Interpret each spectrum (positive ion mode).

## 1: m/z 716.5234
+ (≤ 10 %): m/z 83.0885; 95.0860 [C7H11+]; 109.1025; 121.1001; 123.1190; 137.1329; 146.9824; 185.0761; 239.2366 [C16H31O+]; 263.2365 [C18H31O+]; 306.2798 [C20H36NO+]; 313.2753; 337.2782; 530.4899; 531.4944; 549.4917; 577.5094; 654.4806; 655.4903; 713.5531
++ (10–50 %): m/z 184.0734; 574.5547 [C38H72NO2+ (CH3O6P lost)]; 576.5068
+++ (> 50 %): m/z 575.5040 [C37H67O4+ (C2H8NO4P lost)]
Assignment: Composition C39H75NO8P+; not identified further. Likely class: Glycerophospholipids. Retention time: 7.0 min.

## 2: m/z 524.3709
+ (≤ 10 %): m/z 86.0976 [C5H12N+]; 124.9981; 185.0746; 337.2192; 341.3077; 397.2803; 506.3540; 522.5204
++ (10–50 %): m/z 104.1079 [C5H14NO+]; 521.3136; 522.3122; 524.3725 [C26H55NO7P+ precursor]
+++ (> 50 %): m/z 184.0732
Assignment: Fragments are those of a lysophosphatidylcholine. Mass fits LPC 18:0, C26H54NO7P, as [M+H]+. The spectrum gives chain length, not branching or attachment site. Retention time: 7.1 min.

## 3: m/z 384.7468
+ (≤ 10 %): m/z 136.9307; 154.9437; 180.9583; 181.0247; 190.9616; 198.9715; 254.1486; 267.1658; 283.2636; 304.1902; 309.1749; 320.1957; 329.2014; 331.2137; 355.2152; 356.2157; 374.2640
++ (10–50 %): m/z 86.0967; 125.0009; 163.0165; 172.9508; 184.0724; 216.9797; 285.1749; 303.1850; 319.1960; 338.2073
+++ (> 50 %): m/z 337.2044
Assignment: Not annotated. Retention time: 7.1 min.

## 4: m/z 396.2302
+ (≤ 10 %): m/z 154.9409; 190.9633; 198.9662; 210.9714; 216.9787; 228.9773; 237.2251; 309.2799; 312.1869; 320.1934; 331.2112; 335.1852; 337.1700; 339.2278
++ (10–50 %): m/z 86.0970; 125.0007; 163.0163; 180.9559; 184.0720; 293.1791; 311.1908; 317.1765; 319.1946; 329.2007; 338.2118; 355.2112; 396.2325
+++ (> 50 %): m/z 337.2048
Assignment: No annotation. Retention time: 7.3 min.

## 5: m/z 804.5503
+ (≤ 10 %): m/z 86.0966; 164.9908; 185.0741; 502.3283; 599.5029; 600.5041; 622.4861; 623.4982; 746.4830; 747.4875; 802.5594; 802.5914
++ (10–50 %): m/z 146.9820 [C2H5NaO4P+]; 621.4870; 745.4755 [C41H71NaO8P+ (C3H9N lost)]; 804.5518 [C44H80NNaO8P+ precursor]
+++ (> 50 %): m/z 184.0733
Assignment: Composition C44H80NNaO8P+; not identified further. Likely class: Glycerophospholipids. Retention time: 7.3 min.

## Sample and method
Mass spectrometer: impact
This injection: a blank or control run
Method: C18 RP-UHPLC positive maXis Impact
